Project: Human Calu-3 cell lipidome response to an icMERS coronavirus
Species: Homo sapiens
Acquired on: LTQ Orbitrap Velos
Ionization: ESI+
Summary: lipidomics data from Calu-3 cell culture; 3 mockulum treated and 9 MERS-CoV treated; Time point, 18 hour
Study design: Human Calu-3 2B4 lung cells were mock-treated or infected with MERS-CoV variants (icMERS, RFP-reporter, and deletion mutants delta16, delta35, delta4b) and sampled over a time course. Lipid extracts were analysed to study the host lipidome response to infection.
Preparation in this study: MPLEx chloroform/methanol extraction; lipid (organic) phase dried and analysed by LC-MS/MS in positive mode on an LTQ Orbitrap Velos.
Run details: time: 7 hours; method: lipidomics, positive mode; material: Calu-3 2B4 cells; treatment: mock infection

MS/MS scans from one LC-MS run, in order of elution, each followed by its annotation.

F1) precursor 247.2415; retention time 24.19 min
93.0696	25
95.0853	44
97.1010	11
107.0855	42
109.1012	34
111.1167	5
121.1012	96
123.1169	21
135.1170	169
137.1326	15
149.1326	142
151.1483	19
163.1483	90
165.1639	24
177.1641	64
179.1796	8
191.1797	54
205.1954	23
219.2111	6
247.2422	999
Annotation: Ion formula C18H31+; adduct and structure open. Estimated probability 1.00.
Assigned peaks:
247.2422 C18H31+ (precursor)
205.1954 C15H25+
191.1797 C14H23+
179.1796 C13H23+
177.1641 C13H21+
165.1639 C12H21+
163.1483 C12H19+
151.1483 C11H19+
149.1326 C11H17+
137.1326 C10H17+
135.1170 C10H15+
123.1169 C9H15+
121.1012 C9H13+
109.1012 C8H13+
107.0855 C8H11+
97.1010 C7H13+
95.0853 C7H11+
93.0696 C7H9+

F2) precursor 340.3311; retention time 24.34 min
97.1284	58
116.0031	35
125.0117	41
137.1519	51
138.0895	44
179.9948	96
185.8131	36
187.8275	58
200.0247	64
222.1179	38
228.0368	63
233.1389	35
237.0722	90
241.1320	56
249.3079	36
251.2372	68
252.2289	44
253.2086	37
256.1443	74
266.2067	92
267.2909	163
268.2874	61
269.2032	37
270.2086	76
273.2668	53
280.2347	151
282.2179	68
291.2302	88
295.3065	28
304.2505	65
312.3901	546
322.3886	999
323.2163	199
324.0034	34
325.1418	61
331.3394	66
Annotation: Unassigned.

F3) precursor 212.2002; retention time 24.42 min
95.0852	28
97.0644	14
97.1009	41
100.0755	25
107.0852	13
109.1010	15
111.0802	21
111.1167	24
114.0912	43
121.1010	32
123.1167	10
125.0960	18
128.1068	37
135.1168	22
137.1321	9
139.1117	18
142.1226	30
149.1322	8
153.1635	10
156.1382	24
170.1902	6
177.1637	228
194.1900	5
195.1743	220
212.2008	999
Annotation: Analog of delta-Tridecalactone (CCCCCCCCC1CCCC(=O)O1); mass difference -0.9840, +HN -O. Formula C13H25NO, [M+H]+. Suggests O replaced by NH (such as acid to amide). Treat the relationship as a lead only.
Assigned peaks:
212.2008 C13H26NO+ (precursor)
195.1743 C13H23O+
194.1900 C13H24N+
177.1637 C13H21+
156.1382 C9H18NO+
149.1322 C11H17+
142.1226 C8H16NO+
139.1117 C9H15O+
137.1321 C10H17+
135.1168 C10H15+
128.1068 C7H14NO+
125.0960 C8H13O+
123.1167 C9H15+
114.0912 C6H12NO+
111.1167 C8H15+
109.1010 C8H13+
107.0852 C8H11+
100.0755 C5H10NO+
97.1009 C7H13+
95.0852 C7H11+

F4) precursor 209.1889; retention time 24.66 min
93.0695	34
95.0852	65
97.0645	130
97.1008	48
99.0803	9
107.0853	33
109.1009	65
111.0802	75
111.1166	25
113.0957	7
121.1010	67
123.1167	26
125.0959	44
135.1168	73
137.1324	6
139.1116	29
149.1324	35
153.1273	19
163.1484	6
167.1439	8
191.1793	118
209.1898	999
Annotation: C14H25O+; most likely C14H24O as [M+H]+. No structure assigned. Estimated probability 0.80.
Assigned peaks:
209.1898 C14H25O+ (precursor)
191.1793 C14H23+
163.1484 C12H19+
153.1273 C10H17O+
149.1324 C11H17+
139.1116 C9H15O+
137.1324 C10H17+
135.1168 C10H15+
125.0959 C8H13O+
123.1167 C9H15+
121.1010 C9H13+
113.0957 C7H13O+
111.1166 C8H15+
111.0802 C7H11O+
109.1009 C8H13+
107.0853 C8H11+
99.0803 C6H11O+
97.1008 C7H13+
97.0645 C6H9O+
95.0852 C7H11+
93.0695 C7H9+

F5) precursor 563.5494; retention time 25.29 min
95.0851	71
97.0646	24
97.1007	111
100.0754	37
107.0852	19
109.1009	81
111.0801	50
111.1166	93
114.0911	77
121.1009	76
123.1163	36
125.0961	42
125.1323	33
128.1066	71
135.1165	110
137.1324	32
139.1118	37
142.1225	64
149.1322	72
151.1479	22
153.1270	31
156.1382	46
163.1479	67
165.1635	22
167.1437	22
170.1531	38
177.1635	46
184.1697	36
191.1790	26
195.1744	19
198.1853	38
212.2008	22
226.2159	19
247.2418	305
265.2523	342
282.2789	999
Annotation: Ion formula C36H71N2O2+; adduct and structure open. Class: Fatty Acyls. Estimated probability 1.00.
Assigned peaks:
282.2789 C18H36NO+
265.2523 C18H33O+
247.2418 C18H31+
177.1635 C13H21+
163.1479 C12H19+
156.1382 C9H18NO+
149.1322 C11H17+
142.1225 C8H16NO+
135.1165 C10H15+
128.1066 C7H14NO+
125.0961 C8H13O+
121.1009 C9H13+
114.0911 C6H12NO+
111.1166 C8H15+
111.0801 C7H11O+
109.1009 C8H13+
97.1007 C7H13+
95.0851 C7H11+

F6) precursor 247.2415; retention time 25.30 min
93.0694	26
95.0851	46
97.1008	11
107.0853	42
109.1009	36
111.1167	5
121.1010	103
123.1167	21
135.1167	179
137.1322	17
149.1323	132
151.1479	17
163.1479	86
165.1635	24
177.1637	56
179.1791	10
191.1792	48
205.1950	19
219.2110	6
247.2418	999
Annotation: Ion formula C18H31+; adduct and structure open. Estimated probability 1.00.
Assigned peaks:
247.2418 C18H31+ (precursor)
205.1950 C15H25+
191.1792 C14H23+
179.1791 C13H23+
177.1637 C13H21+
165.1635 C12H21+
163.1479 C12H19+
151.1479 C11H19+
149.1323 C11H17+
137.1322 C10H17+
135.1167 C10H15+
123.1167 C9H15+
121.1010 C9H13+
109.1009 C8H13+
107.0853 C8H11+
97.1008 C7H13+
95.0851 C7H11+
93.0694 C7H9+

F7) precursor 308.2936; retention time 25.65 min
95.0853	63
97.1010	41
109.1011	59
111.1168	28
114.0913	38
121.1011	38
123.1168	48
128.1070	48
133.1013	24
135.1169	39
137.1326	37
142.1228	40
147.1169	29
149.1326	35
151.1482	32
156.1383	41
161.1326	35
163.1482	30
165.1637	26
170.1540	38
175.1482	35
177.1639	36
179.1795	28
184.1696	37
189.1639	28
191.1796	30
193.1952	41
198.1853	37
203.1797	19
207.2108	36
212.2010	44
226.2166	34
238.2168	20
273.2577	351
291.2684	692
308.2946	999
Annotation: Ion formula C20H38NO+; adduct and structure open. Estimated probability 0.99.
Assigned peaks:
308.2946 C20H38NO+ (precursor)
291.2684 C20H35O+
273.2577 C20H33+
226.2166 C14H28NO+
212.2010 C13H26NO+
207.2108 C15H27+
198.1853 C12H24NO+
193.1952 C14H25+
191.1796 C14H23+
184.1696 C11H22NO+
179.1795 C13H23+
177.1639 C13H21+
170.1540 C10H20NO+
163.1482 C12H19+
161.1326 C12H17+
156.1383 C9H18NO+
151.1482 C11H19+
149.1326 C11H17+
147.1169 C11H15+
142.1228 C8H16NO+
137.1326 C10H17+
135.1169 C10H15+
128.1070 C7H14NO+
123.1168 C9H15+
121.1011 C9H13+
114.0913 C6H12NO+
111.1168 C8H15+
109.1011 C8H13+
97.1010 C7H13+
95.0853 C7H11+

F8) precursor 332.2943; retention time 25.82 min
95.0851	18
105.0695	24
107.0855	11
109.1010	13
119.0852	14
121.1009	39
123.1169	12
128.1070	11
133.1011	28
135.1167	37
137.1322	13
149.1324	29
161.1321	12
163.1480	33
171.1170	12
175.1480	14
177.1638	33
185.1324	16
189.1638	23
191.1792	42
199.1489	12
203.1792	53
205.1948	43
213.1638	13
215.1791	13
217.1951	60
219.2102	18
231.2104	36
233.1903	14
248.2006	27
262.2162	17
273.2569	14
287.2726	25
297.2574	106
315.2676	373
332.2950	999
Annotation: Ion formula C22H38NO+; adduct and structure open. Class: Fatty Acyls. Estimated probability 1.00.
Assigned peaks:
332.2950 C22H38NO+ (precursor)
315.2676 C22H35O+
297.2574 C22H33+
287.2726 C21H35+
262.2162 C17H28NO+
248.2006 C16H26NO+
231.2104 C17H27+
219.2102 C16H27+
217.1951 C16H25+
205.1948 C15H25+
203.1792 C15H23+
191.1792 C14H23+
189.1638 C14H21+
177.1638 C13H21+
163.1480 C12H19+
149.1324 C11H17+
135.1167 C10H15+
133.1011 C10H13+
121.1009 C9H13+
105.0695 C8H9+
95.0851 C7H11+

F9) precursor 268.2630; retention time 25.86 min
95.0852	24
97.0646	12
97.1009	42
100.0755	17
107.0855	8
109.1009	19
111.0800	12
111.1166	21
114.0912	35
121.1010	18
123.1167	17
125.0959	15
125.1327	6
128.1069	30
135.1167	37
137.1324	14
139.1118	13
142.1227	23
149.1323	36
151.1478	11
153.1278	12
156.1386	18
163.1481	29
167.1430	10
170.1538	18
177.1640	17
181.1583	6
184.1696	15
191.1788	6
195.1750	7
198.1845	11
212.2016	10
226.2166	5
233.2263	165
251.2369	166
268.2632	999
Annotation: Ion formula C17H34NO+; adduct and structure open. Estimated probability 0.97.
Assigned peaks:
268.2632 C17H34NO+ (precursor)
251.2369 C17H31O+
233.2263 C17H29+
212.2016 C13H26NO+
198.1845 C12H24NO+
195.1750 C13H23O+
184.1696 C11H22NO+
170.1538 C10H20NO+
167.1430 C11H19O+
156.1386 C9H18NO+
153.1278 C10H17O+
151.1478 C11H19+
142.1227 C8H16NO+
139.1118 C9H15O+
137.1324 C10H17+
135.1167 C10H15+
128.1069 C7H14NO+
125.0959 C8H13O+
123.1167 C9H15+
121.1010 C9H13+
114.0912 C6H12NO+
111.1166 C8H15+
111.0800 C7H11O+
109.1009 C8H13+
107.0855 C8H11+
100.0755 C5H10NO+
97.1009 C7H13+
97.0646 C6H9O+
95.0852 C7H11+

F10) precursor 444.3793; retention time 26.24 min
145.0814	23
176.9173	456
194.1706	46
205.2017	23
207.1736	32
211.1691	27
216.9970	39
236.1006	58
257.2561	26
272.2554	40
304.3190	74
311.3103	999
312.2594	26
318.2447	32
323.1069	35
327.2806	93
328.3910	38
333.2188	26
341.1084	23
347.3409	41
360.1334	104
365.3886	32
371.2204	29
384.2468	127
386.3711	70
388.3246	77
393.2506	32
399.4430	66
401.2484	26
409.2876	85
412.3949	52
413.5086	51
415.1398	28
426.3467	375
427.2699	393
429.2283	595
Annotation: Unassigned.

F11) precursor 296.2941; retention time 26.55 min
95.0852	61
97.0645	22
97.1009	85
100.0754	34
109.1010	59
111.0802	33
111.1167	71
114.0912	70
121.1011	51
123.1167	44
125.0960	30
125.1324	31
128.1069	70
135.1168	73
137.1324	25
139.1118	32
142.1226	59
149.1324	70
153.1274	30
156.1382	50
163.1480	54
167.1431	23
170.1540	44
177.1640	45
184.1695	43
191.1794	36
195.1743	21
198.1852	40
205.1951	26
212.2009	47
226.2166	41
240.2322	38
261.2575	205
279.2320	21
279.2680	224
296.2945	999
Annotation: Ion formula C19H38NO+; adduct and structure open. Estimated probability 1.00.
Assigned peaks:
296.2945 C19H38NO+ (precursor)
279.2680 C19H35O+
261.2575 C19H33+
240.2322 C15H30NO+
226.2166 C14H28NO+
212.2009 C13H26NO+
198.1852 C12H24NO+
195.1743 C13H23O+
184.1695 C11H22NO+
170.1540 C10H20NO+
167.1431 C11H19O+
156.1382 C9H18NO+
153.1274 C10H17O+
149.1324 C11H17+
142.1226 C8H16NO+
139.1118 C9H15O+
137.1324 C10H17+
135.1168 C10H15+
128.1069 C7H14NO+
125.1324 C9H17+
125.0960 C8H13O+
123.1167 C9H15+
121.1011 C9H13+
114.0912 C6H12NO+
111.1167 C8H15+
111.0802 C7H11O+
109.1010 C8H13+
100.0754 C5H10NO+
97.1009 C7H13+
97.0645 C6H9O+
95.0852 C7H11+

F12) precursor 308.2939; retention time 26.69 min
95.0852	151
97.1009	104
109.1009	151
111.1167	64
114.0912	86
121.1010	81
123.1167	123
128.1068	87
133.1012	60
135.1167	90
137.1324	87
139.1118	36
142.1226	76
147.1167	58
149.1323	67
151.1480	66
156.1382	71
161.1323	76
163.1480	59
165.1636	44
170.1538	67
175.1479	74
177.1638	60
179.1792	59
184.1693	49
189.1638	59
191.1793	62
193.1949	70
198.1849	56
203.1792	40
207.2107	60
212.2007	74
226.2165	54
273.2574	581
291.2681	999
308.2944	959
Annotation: Ion formula C20H38NO+; adduct and structure open. Estimated probability 0.99.
Assigned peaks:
308.2944 C20H38NO+ (precursor)
291.2681 C20H35O+
273.2574 C20H33+
226.2165 C14H28NO+
212.2007 C13H26NO+
207.2107 C15H27+
198.1849 C12H24NO+
193.1949 C14H25+
191.1793 C14H23+
184.1693 C11H22NO+
179.1792 C13H23+
177.1638 C13H21+
170.1538 C10H20NO+
165.1636 C12H21+
163.1480 C12H19+
161.1323 C12H17+
156.1382 C9H18NO+
151.1480 C11H19+
149.1323 C11H17+
147.1167 C11H15+
142.1226 C8H16NO+
137.1324 C10H17+
135.1167 C10H15+
133.1012 C10H13+
128.1068 C7H14NO+
123.1167 C9H15+
121.1010 C9H13+
114.0912 C6H12NO+
111.1167 C8H15+
109.1009 C8H13+
97.1009 C7H13+
95.0852 C7H11+

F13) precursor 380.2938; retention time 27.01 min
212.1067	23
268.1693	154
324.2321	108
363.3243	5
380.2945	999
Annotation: C26H38NO+; most likely C26H37NO as [M+H]+. No structure assigned. Estimated probability 0.92.
Ranked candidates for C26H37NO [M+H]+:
2-phenyl-N-(2,4,6-tritert-butylphenyl)acetamide, CC(C)(C)c1cc(C(C)(C)C)c(NC(=O)Cc2ccccc2)c(C(C)(C)C)c1, p=0.22
Cc1ccc(C(=O)Nc2c(C(C)(C)C)cc(C(C)(C)C)cc2C(C)(C)C)cc1 (in silico), p=0.04
other, p=0.74
Assigned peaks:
380.2945 C26H38NO+ (precursor)
324.2321 C22H30NO+
268.1693 C18H22NO+
212.1067 C14H14NO+

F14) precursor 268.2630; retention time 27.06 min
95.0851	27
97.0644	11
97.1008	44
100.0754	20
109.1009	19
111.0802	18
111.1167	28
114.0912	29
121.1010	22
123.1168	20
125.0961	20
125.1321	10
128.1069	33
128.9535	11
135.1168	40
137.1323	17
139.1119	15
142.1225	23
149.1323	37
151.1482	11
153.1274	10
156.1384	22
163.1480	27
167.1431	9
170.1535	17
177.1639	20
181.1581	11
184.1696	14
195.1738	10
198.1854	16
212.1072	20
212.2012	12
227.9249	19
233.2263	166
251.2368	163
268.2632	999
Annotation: Ion formula C17H34NO+; adduct and structure open. Estimated probability 0.97.
Assigned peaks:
268.2632 C17H34NO+ (precursor)
251.2368 C17H31O+
233.2263 C17H29+
212.2012 C13H26NO+
198.1854 C12H24NO+
195.1738 C13H23O+
184.1696 C11H22NO+
181.1581 C12H21O+
170.1535 C10H20NO+
167.1431 C11H19O+
156.1384 C9H18NO+
153.1274 C10H17O+
151.1482 C11H19+
142.1225 C8H16NO+
139.1119 C9H15O+
137.1323 C10H17+
135.1168 C10H15+
128.1069 C7H14NO+
125.1321 C9H17+
125.0961 C8H13O+
123.1168 C9H15+
121.1010 C9H13+
114.0912 C6H12NO+
111.1167 C8H15+
111.0802 C7H11O+
109.1009 C8H13+
100.0754 C5H10NO+
97.1008 C7H13+
97.0644 C6H9O+
95.0851 C7H11+

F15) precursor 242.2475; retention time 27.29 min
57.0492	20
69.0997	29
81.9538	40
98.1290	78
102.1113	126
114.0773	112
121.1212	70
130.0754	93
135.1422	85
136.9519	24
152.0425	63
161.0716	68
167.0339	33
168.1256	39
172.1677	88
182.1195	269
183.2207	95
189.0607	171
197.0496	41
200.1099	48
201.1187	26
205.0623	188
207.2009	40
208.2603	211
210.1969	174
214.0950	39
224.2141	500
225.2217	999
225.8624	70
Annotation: Ion formula C15H32NO+; adduct and structure open. Estimated probability 0.95.
Assigned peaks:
225.2217 C15H29O+

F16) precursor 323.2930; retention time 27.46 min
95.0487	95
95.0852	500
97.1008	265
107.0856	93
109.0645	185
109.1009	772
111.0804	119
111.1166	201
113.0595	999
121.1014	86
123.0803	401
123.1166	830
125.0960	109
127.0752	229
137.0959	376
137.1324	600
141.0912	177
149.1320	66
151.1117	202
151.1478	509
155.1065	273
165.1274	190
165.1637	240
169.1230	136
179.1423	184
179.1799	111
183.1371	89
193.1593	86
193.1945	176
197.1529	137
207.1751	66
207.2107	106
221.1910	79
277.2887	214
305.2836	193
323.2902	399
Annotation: Ion formula C21H39O2+; adduct and structure open. Estimated probability 1.00.
Assigned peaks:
305.2836 C21H37O+
277.2887 C20H37+
207.2107 C15H27+
207.1751 C14H23O+
197.1529 C12H21O2+
193.1945 C14H25+
193.1593 C13H21O+
183.1371 C11H19O2+
179.1799 C13H23+
179.1423 C12H19O+
169.1230 C10H17O2+
165.1637 C12H21+
165.1274 C11H17O+
155.1065 C9H15O2+
151.1478 C11H19+
151.1117 C10H15O+
149.1320 C11H17+
141.0912 C8H13O2+
137.1324 C10H17+
137.0959 C9H13O+
127.0752 C7H11O2+
125.0960 C8H13O+
123.1166 C9H15+
123.0803 C8H11O+
121.1014 C9H13+
113.0595 C6H9O2+
111.1166 C8H15+
111.0804 C7H11O+
109.1009 C8H13+
109.0645 C7H9O+
107.0856 C8H11+
97.1008 C7H13+
95.0852 C7H11+
95.0487 C6H7O+

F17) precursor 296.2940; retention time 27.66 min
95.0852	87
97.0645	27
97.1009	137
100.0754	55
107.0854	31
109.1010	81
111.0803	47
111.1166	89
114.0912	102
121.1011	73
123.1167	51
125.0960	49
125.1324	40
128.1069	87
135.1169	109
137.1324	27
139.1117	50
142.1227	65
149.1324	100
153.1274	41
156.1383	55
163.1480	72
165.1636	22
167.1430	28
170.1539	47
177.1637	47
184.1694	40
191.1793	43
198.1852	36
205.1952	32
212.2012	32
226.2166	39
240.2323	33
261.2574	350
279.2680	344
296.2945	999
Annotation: Ion formula C19H38NO+; adduct and structure open. Estimated probability 1.00.
Assigned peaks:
296.2945 C19H38NO+ (precursor)
279.2680 C19H35O+
261.2574 C19H33+
240.2323 C15H30NO+
226.2166 C14H28NO+
212.2012 C13H26NO+
198.1852 C12H24NO+
184.1694 C11H22NO+
170.1539 C10H20NO+
167.1430 C11H19O+
165.1636 C12H21+
156.1383 C9H18NO+
153.1274 C10H17O+
149.1324 C11H17+
142.1227 C8H16NO+
139.1117 C9H15O+
137.1324 C10H17+
135.1169 C10H15+
128.1069 C7H14NO+
125.1324 C9H17+
125.0960 C8H13O+
123.1167 C9H15+
121.1011 C9H13+
114.0912 C6H12NO+
111.1166 C8H15+
111.0803 C7H11O+
109.1010 C8H13+
107.0854 C8H11+
100.0754 C5H10NO+
97.1009 C7H13+
97.0645 C6H9O+
95.0852 C7H11+

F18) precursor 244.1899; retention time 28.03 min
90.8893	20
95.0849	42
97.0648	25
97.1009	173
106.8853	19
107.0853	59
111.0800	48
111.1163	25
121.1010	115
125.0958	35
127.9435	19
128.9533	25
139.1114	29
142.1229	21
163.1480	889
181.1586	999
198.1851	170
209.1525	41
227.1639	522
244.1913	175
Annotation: Ion formula C13H26NO3+; adduct and structure open. Estimated probability 1.00.
Assigned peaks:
244.1913 C13H26NO3+ (precursor)
227.1639 C13H23O3+
209.1525 C13H21O2+
198.1851 C12H24NO+
181.1586 C12H21O+
163.1480 C12H19+
121.1010 C9H13+
111.0800 C7H11O+
107.0853 C8H11+
97.1009 C7H13+
95.0849 C7H11+
